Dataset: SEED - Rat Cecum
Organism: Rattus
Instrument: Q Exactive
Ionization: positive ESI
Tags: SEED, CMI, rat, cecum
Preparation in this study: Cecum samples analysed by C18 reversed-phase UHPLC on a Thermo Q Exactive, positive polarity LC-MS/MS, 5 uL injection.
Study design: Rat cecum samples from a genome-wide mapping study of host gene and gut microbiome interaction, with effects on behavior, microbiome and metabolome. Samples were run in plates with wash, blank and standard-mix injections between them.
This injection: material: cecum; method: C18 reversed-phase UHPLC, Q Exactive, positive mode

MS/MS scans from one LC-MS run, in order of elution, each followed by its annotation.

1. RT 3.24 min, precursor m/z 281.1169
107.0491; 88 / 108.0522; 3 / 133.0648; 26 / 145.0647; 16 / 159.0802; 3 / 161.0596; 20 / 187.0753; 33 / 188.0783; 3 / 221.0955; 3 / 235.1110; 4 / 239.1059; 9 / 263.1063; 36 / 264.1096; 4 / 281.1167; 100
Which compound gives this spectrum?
The ion is C18H17O3+. Estimated probability 1.00.
Fragment ions: 281.1167: C18H17O3+ (precursor); 263.1063: C18H15O2+ loss of H2O; 239.1059: C16H15O2+ loss of C2H2O; 235.1110: C17H15O+ loss of CH2O2; 187.0753: C12H11O2+ loss of C6H6O; 161.0596: C10H9O2+; 145.0647: C10H9O+; 133.0648: C9H9O+; 107.0491: C7H7O+

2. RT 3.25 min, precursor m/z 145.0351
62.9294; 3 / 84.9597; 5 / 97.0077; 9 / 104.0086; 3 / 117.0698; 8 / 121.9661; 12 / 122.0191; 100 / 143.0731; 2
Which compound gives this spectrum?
No confident match or formula.

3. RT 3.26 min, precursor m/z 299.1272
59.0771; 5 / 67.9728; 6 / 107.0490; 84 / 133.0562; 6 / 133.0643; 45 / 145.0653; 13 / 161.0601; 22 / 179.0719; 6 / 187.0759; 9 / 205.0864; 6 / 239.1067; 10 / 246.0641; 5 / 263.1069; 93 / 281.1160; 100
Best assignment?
Level 2: Enterolactone | C18H18O4 | [M+H]+ | O=C1OCC(Cc2cccc(O)c2)C1Cc1cccc(O)c1. Compound class: Lignans, neolignans and related compounds > Furanoid lignans.
Fragment ions: 281.1160: C18H17O3+ loss of H2O; 263.1069: C18H15O2+ loss of 2 H2O; 239.1067: C16H15O2+ loss of C2H4O2; 205.0864: C12H13O3+ loss of C6H6O; 187.0759: C12H11O2+; 161.0601: C10H9O2+; 145.0653: C10H9O+; 133.0643: C9H9O+; 107.0490: C7H7O+ from *Cc1cccc(O)c1

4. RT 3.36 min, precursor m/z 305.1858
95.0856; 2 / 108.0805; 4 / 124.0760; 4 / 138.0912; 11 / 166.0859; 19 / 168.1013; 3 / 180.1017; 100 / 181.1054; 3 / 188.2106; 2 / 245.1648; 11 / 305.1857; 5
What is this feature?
The ion is C17H25N2O3+. Estimated probability 0.98.
Fragment ions: 305.1857: C17H25N2O3+ (precursor); 245.1648: C15H21N2O+ loss of C2H4O2; 180.1017: C10H14NO2+; 166.0859: C9H12NO2+; 138.0912: C8H12NO+; 124.0760: C7H10NO+

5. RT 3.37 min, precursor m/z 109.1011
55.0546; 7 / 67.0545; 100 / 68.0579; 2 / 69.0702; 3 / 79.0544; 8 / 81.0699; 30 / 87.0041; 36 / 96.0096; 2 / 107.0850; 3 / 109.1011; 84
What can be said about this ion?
The ion is C8H13+. Estimated probability 1.00.
Fragment ions: 109.1011: C8H13+ (precursor); 81.0699: C6H9+ loss of C2H4; 79.0544: C6H7+ loss of C2H6; 67.0545: C5H7+ loss of C3H6; 55.0546: C4H7+ loss of C4H6

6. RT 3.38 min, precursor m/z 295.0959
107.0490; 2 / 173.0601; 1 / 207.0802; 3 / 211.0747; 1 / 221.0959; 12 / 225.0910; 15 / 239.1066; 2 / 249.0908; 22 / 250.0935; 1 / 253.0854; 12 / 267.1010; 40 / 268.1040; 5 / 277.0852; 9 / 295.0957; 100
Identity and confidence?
The ion is C18H15O4+. Estimated probability 1.00.
Fragment ions: 295.0957: C18H15O4+ (precursor); 277.0852: C18H13O3+ loss of H2O; 267.1010: C17H15O3+ loss of CO; 253.0854: C16H13O3+ loss of C2H2O; 249.0908: C17H13O2+ loss of CH2O2; 239.1066: C16H15O2+ loss of C2O2; 225.0910: C15H13O2+ loss of C3H2O2; 221.0959: C16H13O+ loss of C2H2O3; 207.0802: C15H11O+ loss of C3H4O3; 107.0490: C7H7O+

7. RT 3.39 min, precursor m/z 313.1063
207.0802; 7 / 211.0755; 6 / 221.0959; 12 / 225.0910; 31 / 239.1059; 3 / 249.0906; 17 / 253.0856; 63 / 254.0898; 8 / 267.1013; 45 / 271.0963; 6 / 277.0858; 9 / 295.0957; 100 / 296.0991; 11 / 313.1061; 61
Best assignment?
Ion C18H17O5+, likely [M+H]+ of C18H16O5; structure open. Estimated probability 0.90.
Fragment ions: 313.1061: C18H17O5+ (precursor); 295.0957: C18H15O4+ loss of H2O; 277.0858: C18H13O3+ loss of 2 H2O; 271.0963: C16H15O4+ loss of C2H2O; 267.1013: C17H15O3+ loss of CH2O2; 253.0856: C16H13O3+ loss of C2H4O2; 249.0906: C17H13O2+ loss of CH2O2 + H2O; 225.0910: C15H13O2+ loss of C3H4O3; 221.0959: C16H13O+ loss of C2H4O4; 211.0755: C14H11O2+; 207.0802: C15H11O+

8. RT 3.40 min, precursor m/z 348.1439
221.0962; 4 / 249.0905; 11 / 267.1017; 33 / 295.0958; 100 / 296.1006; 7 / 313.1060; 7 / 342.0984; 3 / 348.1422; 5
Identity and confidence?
The ion is C18H22NO6+. Estimated probability 0.99.
Fragment ions: 348.1422: C18H22NO6+ (precursor); 313.1060: C18H17O5+ loss of H2O + NH3; 295.0958: C18H15O4+ loss of 2 H2O + NH3; 267.1017: C17H15O3+ loss of CH7NO3; 249.0905: C17H13O2+ loss of CH9NO4

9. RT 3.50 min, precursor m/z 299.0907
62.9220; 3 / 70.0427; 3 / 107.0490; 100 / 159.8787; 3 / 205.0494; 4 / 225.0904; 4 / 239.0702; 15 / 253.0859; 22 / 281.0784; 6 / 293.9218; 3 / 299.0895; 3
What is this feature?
The ion is C17H15O5+. Estimated probability 1.00.
Fragment ions: 299.0895: C17H15O5+ (precursor); 253.0859: C16H13O3+ loss of CH2O2; 239.0702: C15H11O3+ loss of C2H4O2; 107.0490: C7H7O+

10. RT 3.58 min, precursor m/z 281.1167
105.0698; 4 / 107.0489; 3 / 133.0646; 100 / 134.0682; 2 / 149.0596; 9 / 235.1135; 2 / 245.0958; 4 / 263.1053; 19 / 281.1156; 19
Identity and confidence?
The ion is C18H17O3+. Class: Furanoid lignans. Estimated probability 0.98.
Fragment ions: 281.1156: C18H17O3+ (precursor); 263.1053: C18H15O2+ loss of H2O; 149.0596: C9H9O2+; 133.0646: C9H9O+
Structure candidates for C18H18O4 [M+H-H2O]+, most likely first: Enterolactone, O=C1OCC(Cc2cccc(O)c2)C1Cc1cccc(O)c1 (0.30); not listed (0.70)

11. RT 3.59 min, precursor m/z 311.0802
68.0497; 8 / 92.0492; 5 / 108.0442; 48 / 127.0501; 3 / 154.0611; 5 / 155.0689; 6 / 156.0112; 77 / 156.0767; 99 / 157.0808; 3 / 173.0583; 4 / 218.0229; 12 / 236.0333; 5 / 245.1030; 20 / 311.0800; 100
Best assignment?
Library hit: Sulfadimethoxine; C12H14N4O4S; [M+H]+; c1c(NS(=O)(=O)c2ccc(N)cc2)nc(OC)nc1OC. The isomer Sulfadoxine (COc1ncnc(NS(=O)(=O)c2ccc(N)cc2)c1OC) fits about as well. Class: Benzene and substituted derivatives.
Fragment ions: 311.0800: C12H15N4O4S+ (precursor); 245.1030: C12H13N4O2+ loss of H2O2S; 218.0229: C6H8N3O4S+ loss of C6H7N; 156.0767: C6H10N3O2+; 156.0112: C6H6NO2S+; 154.0611: C6H8N3O2+; 127.0501: C5H7N2O2+; 108.0442: C6H6NO+; 92.0492: C6H6N+

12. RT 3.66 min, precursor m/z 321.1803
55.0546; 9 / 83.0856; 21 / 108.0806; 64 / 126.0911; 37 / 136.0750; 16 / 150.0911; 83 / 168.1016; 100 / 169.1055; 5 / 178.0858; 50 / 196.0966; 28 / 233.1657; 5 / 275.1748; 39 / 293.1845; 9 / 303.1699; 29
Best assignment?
Ion C17H25N2O4+, likely [M+H]+ of C17H24N2O4; structure open. Estimated probability 0.92.
Fragment ions: 303.1699: C17H23N2O3+ loss of H2O; 293.1845: C16H25N2O3+ loss of CO; 275.1748: C16H23N2O2+ loss of CH2O2; 196.0966: C10H14NO3+; 178.0858: C10H12NO2+; 168.1016: C9H14NO2+; 150.0911: C9H12NO+; 136.0750: C8H10NO+; 126.0911: C7H12NO+; 108.0806: C7H10N+; 83.0856: C6H11+; 55.0546: C4H7+

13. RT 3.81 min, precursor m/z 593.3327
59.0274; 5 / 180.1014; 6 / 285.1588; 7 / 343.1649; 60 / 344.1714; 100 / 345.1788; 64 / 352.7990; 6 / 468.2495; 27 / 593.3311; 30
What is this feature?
Ion C33H45N4O6+, likely [M+H]+ of C33H44N4O6; structure open. Class: Tetrapyrroles and derivatives. Estimated probability 0.98.
Fragment ions: 593.3311: C33H45N4O6+ (precursor); 468.2495: C26H34N3O5+; 344.1714: C19H24N2O4+•; 343.1649: C19H23N2O4+; 285.1588: C17H21N2O2+; 180.1014: C10H14NO2+
Structure candidates for C33H44N4O6 [M+H]+, most likely first: Urobilinogen, CCC1=C(C)C(Cc2[nH]c(Cc3[nH]c(CC4NC(=O)C(C)=C4CC)c(C)c3CCC(=O)O)c(CCC(=O)O)c2C)NC1=O (0.49); CCC=C(C)C(CC1=NC(=Cc2[nH]c(CC3NC(=O)C(C)=C3CC)c(C)c2CCC(=O)O)C(CCC(=O)O)=C1C)NC=O (0.04); not listed (0.47)

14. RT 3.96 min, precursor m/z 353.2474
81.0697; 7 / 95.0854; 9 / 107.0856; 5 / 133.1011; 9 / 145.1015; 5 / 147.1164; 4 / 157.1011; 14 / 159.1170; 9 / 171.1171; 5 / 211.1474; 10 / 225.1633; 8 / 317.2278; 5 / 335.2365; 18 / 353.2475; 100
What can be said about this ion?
The ion is C24H33O2+. Class: Steroids and steroid derivatives. Estimated probability 0.99.
Fragment ions: 353.2475: C24H33O2+ (precursor); 335.2365: C24H31O+ loss of H2O; 225.1633: C17H21+; 211.1474: C16H19+; 171.1171: C13H15+; 159.1170: C12H15+; 157.1011: C12H13+; 147.1164: C11H15+; 145.1015: C11H13+; 133.1011: C10H13+; 107.0856: C8H11+; 95.0854: C7H11+; 81.0697: C6H9+

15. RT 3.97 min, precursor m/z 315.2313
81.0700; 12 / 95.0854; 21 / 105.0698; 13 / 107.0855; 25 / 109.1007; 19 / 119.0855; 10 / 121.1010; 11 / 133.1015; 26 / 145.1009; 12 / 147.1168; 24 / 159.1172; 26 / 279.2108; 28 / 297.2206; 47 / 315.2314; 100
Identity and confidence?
The ion is C21H31O2+. Class: Steroids and steroid derivatives. Estimated probability 1.00.
Fragment ions: 315.2314: C21H31O2+ (precursor); 297.2206: C21H29O+ loss of H2O; 279.2108: C21H27+ loss of 2 H2O; 159.1172: C12H15+; 147.1168: C11H15+; 145.1009: C11H13+; 133.1015: C10H13+; 121.1010: C9H13+; 119.0855: C9H11+; 109.1007: C8H13+; 107.0855: C8H11+; 105.0698: C8H9+; 95.0854: C7H11+; 81.0700: C6H9+

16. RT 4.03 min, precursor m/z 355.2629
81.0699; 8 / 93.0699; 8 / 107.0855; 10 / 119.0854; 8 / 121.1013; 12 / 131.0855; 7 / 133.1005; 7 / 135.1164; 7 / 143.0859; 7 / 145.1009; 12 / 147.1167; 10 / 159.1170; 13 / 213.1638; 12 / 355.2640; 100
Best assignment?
The ion is C24H35O2+. Class: Steroids and steroid derivatives. Estimated probability 0.99.
Fragment ions: 355.2640: C24H35O2+ (precursor); 213.1638: C16H21+; 159.1170: C12H15+; 147.1167: C11H15+; 145.1009: C11H13+; 143.0859: C11H11+; 135.1164: C10H15+; 133.1005: C10H13+; 131.0855: C10H11+; 121.1013: C9H13+; 119.0854: C9H11+; 107.0855: C8H11+; 93.0699: C7H9+; 81.0699: C6H9+
Structure candidates for C24H38O4 [M+H-2H2O]+, most likely first: 3beta,12alpha-Dihydroxychol-5-en-24-oic Acid, CC(CCC(=O)O)C1CCC2C3CC=C4CC(O)CCC4(C)C3CC(O)C12C (0.07); 3beta-Hydroxy-11-oxo-5beta-cholan-24-oic Acid, CC(CCC(=O)O)C1CCC2C3CCC4CC(O)CCC4(C)C3C(=O)CC12C (0.04); not listed (0.89)

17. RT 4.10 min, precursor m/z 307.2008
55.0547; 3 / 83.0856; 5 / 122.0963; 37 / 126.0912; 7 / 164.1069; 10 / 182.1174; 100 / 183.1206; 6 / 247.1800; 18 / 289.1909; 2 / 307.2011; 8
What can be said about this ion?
Best ion formula, uncertain: C17H27N2O3+. Estimated probability 0.51.
Fragment ions: 307.2011: C17H27N2O3+ (precursor); 247.1800: C15H23N2O+ loss of C2H4O2; 182.1174: C10H16NO2+; 164.1069: C10H14NO+; 126.0912: C7H12NO+; 122.0963: C8H12N+; 83.0856: C6H11+

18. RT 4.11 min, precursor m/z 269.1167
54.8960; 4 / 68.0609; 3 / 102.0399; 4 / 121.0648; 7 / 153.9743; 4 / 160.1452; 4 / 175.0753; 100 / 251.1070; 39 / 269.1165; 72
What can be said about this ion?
The ion is C17H17O3+. Estimated probability 1.00.
Fragment ions: 269.1165: C17H17O3+ (precursor); 251.1070: C17H15O2+ loss of H2O; 175.0753: C11H11O2+ loss of C6H6O; 121.0648: C8H9O+

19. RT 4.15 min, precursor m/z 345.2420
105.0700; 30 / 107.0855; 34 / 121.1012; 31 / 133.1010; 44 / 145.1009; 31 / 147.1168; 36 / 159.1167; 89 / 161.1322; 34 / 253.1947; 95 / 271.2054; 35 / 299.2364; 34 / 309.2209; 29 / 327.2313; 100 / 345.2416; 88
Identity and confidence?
The ion is C22H33O3+. Estimated probability 1.00.
Fragment ions: 345.2416: C22H33O3+ (precursor); 327.2313: C22H31O2+ loss of H2O; 309.2209: C22H29O+ loss of 2 H2O; 299.2364: C21H31O+ loss of CH2O2; 271.2054: C19H27O+ loss of C3H6O2; 253.1947: C19H25+ loss of C3H8O3; 161.1322: C12H17+; 159.1167: C12H15+; 147.1168: C11H15+; 145.1009: C11H13+; 133.1010: C10H13+; 121.1012: C9H13+; 107.0855: C8H11+; 105.0700: C8H9+
Structure candidates, most likely first: Dinorhyocholic acid, CC(C(=O)O)C1CCC2C3C(O)C(O)C4CC(O)CCC4(C)C3CCC12C as [M+H-2H2O]+ (0.17); CC1C(=O)OC2CC3C4CCC5CC6OC6CC5(C)C4CCC3(C)C21 as [M+H]+ (0.09); CC1C(=O)OC2CC3C4CCC5CC(O)C(O)CC5(C)C4CCC3(C)C21 as [M+H-H2O]+ (0.07); CC(C(=O)O)C1CCC2C3CC(=O)C45CC4CCC5(C)C3CCC12C as [M+H]+ (0.04); CC1C(=O)OC2CC3C4CCC5CC(=O)CCC5(C)C4CCC3(C)C21 as [M+H]+ (0.04); not listed (0.59)

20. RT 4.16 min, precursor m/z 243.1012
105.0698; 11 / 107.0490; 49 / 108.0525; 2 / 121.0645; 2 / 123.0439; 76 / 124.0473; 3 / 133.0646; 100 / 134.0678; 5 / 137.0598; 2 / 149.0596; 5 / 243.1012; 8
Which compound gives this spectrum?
C15H14O3, seen as [M+H]+. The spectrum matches Equol, c1(O)ccc2c(c1)OCC(c1ccc(O)cc1)C2 (MSI level 2). (Phenylpropanoids and polyketides > Isoflavonoids).
Fragment ions: 243.1012: C15H15O3+ (precursor); 149.0596: C9H9O2+ from *C1COc2cc(O)ccc2C1; 137.0598: C8H9O2+; 133.0646: C9H9O+; 123.0439: C7H7O2+; 121.0645: C8H9O+; 107.0490: C7H7O+ hydroxybenzyl; 105.0698: C8H9+

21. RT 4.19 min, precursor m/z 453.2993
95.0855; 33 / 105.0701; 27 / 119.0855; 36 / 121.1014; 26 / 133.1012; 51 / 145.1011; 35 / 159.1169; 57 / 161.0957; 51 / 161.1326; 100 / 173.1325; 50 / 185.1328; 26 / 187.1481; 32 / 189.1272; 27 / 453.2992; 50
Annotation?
The ion is C29H41O4+. Estimated probability 0.92.
Fragment ions: 453.2992: C29H41O4+ (precursor); 189.1272: C13H17O+; 187.1481: C14H19+; 185.1328: C14H17+; 173.1325: C13H17+; 161.1326: C12H17+; 161.0957: C11H13O+; 159.1169: C12H15+; 145.1011: C11H13+; 133.1012: C10H13+; 121.1014: C9H13+; 119.0855: C9H11+; 105.0701: C8H9+; 95.0855: C7H11+

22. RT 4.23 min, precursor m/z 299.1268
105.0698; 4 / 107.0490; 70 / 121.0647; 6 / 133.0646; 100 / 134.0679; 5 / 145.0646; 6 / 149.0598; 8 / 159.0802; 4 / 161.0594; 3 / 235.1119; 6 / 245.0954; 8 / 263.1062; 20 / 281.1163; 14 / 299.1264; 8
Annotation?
C18H18O4, seen as [M+H]+. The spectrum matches Enterolactone, O=C1OCC(Cc2cccc(O)c2)C1Cc1cccc(O)c1 (MSI level 2). Belongs to Furanoid lignans.
Fragment ions: 299.1264: C18H19O4+ (precursor); 281.1163: C18H17O3+ loss of H2O; 263.1062: C18H15O2+ loss of 2 H2O; 245.0954: C18H13O+ loss of 3 H2O; 235.1119: C17H15O+ loss of CH2O2 + H2O; 161.0594: C10H9O2+; 159.0802: C11H11O+; 149.0598: C9H9O2+; 145.0646: C10H9O+; 133.0646: C9H9O+; 121.0647: C8H9O+; 107.0490: C7H7O+ from *Cc1cccc(O)c1; 105.0698: C8H9+

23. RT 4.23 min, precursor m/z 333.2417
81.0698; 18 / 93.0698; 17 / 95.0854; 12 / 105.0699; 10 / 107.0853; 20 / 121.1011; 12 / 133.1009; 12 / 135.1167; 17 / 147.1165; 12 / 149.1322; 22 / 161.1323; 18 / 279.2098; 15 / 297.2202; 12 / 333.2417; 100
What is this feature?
Ion C21H33O3+, likely [M+H]+ of C21H32O3; structure open. Class: Steroids and steroid derivatives. Estimated probability 0.93.
Fragment ions: 333.2417: C21H33O3+ (precursor); 297.2202: C21H29O+ loss of 2 H2O; 279.2098: C21H27+ loss of 3 H2O; 161.1323: C12H17+; 149.1322: C11H17+; 147.1165: C11H15+; 135.1167: C10H15+; 133.1009: C10H13+; 121.1011: C9H13+; 107.0853: C8H11+; 105.0699: C8H9+; 95.0854: C7H11+; 93.0698: C7H9+; 81.0698: C6H9+
Structure candidates for C21H32O3 [M+H]+, most likely first: CC12CCC3C(CCC4CC(O)CCC43C)C1CC=C2C(=O)CO (in silico) (0.10); Alfaxalone, CC(=O)C1CCC2C3CCC4CC(O)CCC4(C)C3C(=O)CC12C (0.07); CC(=O)C1=CC(O)C2C3CCC4CC(O)CCC4(C)C3CCC12C (0.06); CC(=O)C1CC2C3CCC4CC(O)CCC4(C)C3CCC2(C)C1=O (0.04); CC(=O)C12OC1CC1C3CCC4CC(O)CCC4(C)C3CCC12C (0.03); not listed (0.70)

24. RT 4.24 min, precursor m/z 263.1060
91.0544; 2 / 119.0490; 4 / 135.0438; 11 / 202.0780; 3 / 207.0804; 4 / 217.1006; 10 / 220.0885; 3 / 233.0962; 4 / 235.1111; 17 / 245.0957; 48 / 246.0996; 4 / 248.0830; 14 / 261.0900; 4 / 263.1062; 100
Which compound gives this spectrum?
The ion is C18H15O2+. Estimated probability 1.00.
Fragment ions: 263.1062: C18H15O2+ (precursor); 248.0830: C17H12O2+•; 245.0957: C18H13O+ loss of H2O; 235.1111: C17H15O+ loss of CO; 233.0962: C17H13O+ loss of CH2O; 217.1006: C17H13+ loss of CH2O2; 207.0804: C15H11O+ loss of C3H4O; 135.0438: C8H7O2+; 119.0490: C8H7O+; 91.0544: C7H7+

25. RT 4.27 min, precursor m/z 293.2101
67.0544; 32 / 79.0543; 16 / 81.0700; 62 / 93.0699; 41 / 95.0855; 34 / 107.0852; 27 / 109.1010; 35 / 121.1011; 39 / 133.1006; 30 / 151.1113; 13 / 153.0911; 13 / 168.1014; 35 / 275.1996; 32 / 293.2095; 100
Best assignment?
The ion is C18H29O3+. Class: Fatty Acyls. Estimated probability 1.00.
Fragment ions: 293.2095: C18H29O3+ (precursor); 275.1996: C18H27O2+ loss of H2O; 153.0911: C9H13O2+; 151.1113: C10H15O+; 133.1006: C10H13+; 121.1011: C9H13+; 109.1010: C8H13+; 107.0852: C8H11+; 95.0855: C7H11+; 93.0699: C7H9+; 81.0700: C6H9+; 79.0543: C6H7+; 67.0544: C5H7+

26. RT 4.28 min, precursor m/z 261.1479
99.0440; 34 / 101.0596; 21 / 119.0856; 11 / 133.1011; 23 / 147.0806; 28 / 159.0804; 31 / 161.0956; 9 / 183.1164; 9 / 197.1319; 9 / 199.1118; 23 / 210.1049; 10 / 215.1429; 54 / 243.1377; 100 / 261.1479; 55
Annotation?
The ion is C16H21O3+. Estimated probability 1.00.
Fragment ions: 261.1479: C16H21O3+ (precursor); 243.1377: C16H19O2+ loss of H2O; 215.1429: C15H19O+ loss of CH2O2; 199.1118: C14H15O+ loss of C2H6O2; 197.1319: C15H17+ loss of CH2O2 + H2O; 183.1164: C14H15+ loss of C2H6O3; 161.0956: C11H13O+; 159.0804: C11H11O+; 147.0806: C10H11O+; 133.1011: C10H13+; 119.0856: C9H11+; 101.0596: C5H9O2+; 99.0440: C5H7O2+

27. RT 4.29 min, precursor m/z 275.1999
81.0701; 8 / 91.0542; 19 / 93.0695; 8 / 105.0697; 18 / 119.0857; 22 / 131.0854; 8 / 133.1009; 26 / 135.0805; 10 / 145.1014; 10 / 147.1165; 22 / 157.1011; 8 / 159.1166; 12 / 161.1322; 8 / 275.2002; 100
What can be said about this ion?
The ion is C18H27O2+. Class: Fatty Acyls. Estimated probability 1.00.
Fragment ions: 275.2002: C18H27O2+ (precursor); 161.1322: C12H17+; 159.1166: C12H15+; 157.1011: C12H13+; 147.1165: C11H15+; 145.1014: C11H13+; 135.0805: C9H11O+; 133.1009: C10H13+; 131.0854: C10H11+; 119.0857: C9H11+; 105.0697: C8H9+; 93.0695: C7H9+; 91.0542: C7H7+; 81.0701: C6H9+

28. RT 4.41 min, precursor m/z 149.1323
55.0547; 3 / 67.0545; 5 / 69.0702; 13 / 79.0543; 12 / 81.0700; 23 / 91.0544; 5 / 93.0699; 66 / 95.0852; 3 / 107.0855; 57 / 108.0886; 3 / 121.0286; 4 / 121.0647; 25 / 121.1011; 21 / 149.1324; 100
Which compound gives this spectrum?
The ion is C11H17+. Estimated probability 1.00.
Fragment ions: 149.1324: C11H17+ (precursor); 121.1011: C9H13+ loss of C2H4; 107.0855: C8H11+ loss of C3H6; 95.0852: C7H11+ loss of C4H6; 93.0699: C7H9+ loss of C4H8; 91.0544: C7H7+ loss of C4H10; 81.0700: C6H9+ loss of C5H8; 79.0543: C6H7+ loss of C5H10; 69.0702: C5H9+ loss of C6H8; 67.0545: C5H7+ loss of C6H10; 55.0547: C4H7+ loss of C7H10

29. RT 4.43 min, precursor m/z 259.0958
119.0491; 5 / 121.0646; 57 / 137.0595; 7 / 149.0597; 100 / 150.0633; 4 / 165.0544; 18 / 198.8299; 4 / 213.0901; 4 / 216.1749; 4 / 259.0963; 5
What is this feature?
Best structure, with high confidence: O-Desmethylangolensin, CC(C(=O)c1ccc(O)cc1O)c1ccc(O)cc1 (C15H14O4, [M+H]+). Class: Stilbenes. Estimated probability 0.97.
Fragment ions: 259.0963: C15H15O4+ (precursor); 165.0544: C9H9O3+ from *C(C)C(=O)c1ccc(O)cc1O; 149.0597: C9H9O2+ from *C(=O)C(C)c1ccc(O)cc1; 137.0595: C8H9O2+; 121.0646: C8H9O+ from *C(C)c1ccc(O)cc1; 119.0491: C8H7O+
Structure candidates for C15H14O4 [M+H]+, most likely first: O-Desmethylangolensin, CC(C(=O)c1ccc(O)cc1O)c1ccc(O)cc1 (0.97); not listed (0.03)

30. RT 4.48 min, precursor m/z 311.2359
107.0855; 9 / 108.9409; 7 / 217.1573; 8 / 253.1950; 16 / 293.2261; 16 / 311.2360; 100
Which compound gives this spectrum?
The ion is C22H31O+. Estimated probability 0.99.
Fragment ions: 311.2360: C22H31O+ (precursor); 293.2261: C22H29+ loss of H2O; 253.1950: C19H25+ loss of C3H6O; 107.0855: C8H11+
Structure candidates, most likely first: CC1=CC(C2CCC(CC(C)C3=CC=CCC3)C(=O)C2)=CCC1 as [M+H]+ (0.12); CC12CCC(O)CC1CCC1C2CCC23CC=CC(=O)C2CCC13 as [M+H-H2O]+ (0.06); CC12CCC(O)CC1CCC1C2CCC23C(=O)C=CCC2CCC13 as [M+H-H2O]+ (0.05); not listed (0.77)

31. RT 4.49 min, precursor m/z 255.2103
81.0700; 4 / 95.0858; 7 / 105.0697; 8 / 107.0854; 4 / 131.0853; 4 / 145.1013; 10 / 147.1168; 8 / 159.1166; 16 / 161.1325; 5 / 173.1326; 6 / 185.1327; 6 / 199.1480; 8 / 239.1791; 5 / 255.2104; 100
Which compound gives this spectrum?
The ion is C19H27+. Estimated probability 0.96.
Fragment ions: 255.2104: C19H27+ (precursor); 239.1791: C18H23+ loss of CH4; 199.1480: C15H19+ loss of C4H8; 185.1327: C14H17+ loss of C5H10; 173.1326: C13H17+ loss of C6H10; 161.1325: C12H17+ loss of C7H10; 159.1166: C12H15+ loss of C7H12; 147.1168: C11H15+; 145.1013: C11H13+; 131.0853: C10H11+; 107.0854: C8H11+; 105.0697: C8H9+; 95.0858: C7H11+; 81.0700: C6H9+
Structure candidates, most likely first: Androsterone, CC12CCC3C(CCC4CC(O)CCC43C)C1CCC2=O as [M+H-2H2O]+ (0.17); CC12CCCC1C1=CC=C3C=CCCC3(C)C1CC2 as [M+H]+ (0.16); not listed (0.67)

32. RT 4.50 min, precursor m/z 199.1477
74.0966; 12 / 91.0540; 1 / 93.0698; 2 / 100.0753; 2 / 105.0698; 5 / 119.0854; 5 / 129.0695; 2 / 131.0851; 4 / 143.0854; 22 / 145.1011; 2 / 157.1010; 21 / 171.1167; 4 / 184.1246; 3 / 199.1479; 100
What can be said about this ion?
The ion is C15H19+. Estimated probability 1.00.
Fragment ions: 199.1479: C15H19+ (precursor); 184.1246: C14H16+•; 171.1167: C13H15+ loss of C2H4; 157.1010: C12H13+ loss of C3H6; 145.1011: C11H13+ loss of C4H6; 143.0854: C11H11+ loss of C4H8; 131.0851: C10H11+ loss of C5H8; 129.0695: C10H9+ loss of C5H10; 119.0854: C9H11+ loss of C6H8; 105.0698: C8H9+ loss of C7H10; 93.0698: C7H9+; 91.0540: C7H7+

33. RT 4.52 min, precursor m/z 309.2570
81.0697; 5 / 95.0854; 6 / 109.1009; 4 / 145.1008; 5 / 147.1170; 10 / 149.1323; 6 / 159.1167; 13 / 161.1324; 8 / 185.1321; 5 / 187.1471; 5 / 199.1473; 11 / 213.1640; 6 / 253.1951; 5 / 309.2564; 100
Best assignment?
The ion is C23H33+. Another ion of the same compound would help confirm this. Estimated probability 0.97.
Fragment ions: 309.2564: C23H33+ (precursor); 253.1951: C19H25+ loss of C4H8; 213.1640: C16H21+ loss of C7H12; 199.1473: C15H19+; 187.1471: C14H19+; 185.1321: C14H17+; 161.1324: C12H17+; 159.1167: C12H15+; 149.1323: C11H17+; 147.1170: C11H15+; 145.1008: C11H13+; 109.1009: C8H13+; 95.0854: C7H11+; 81.0697: C6H9+
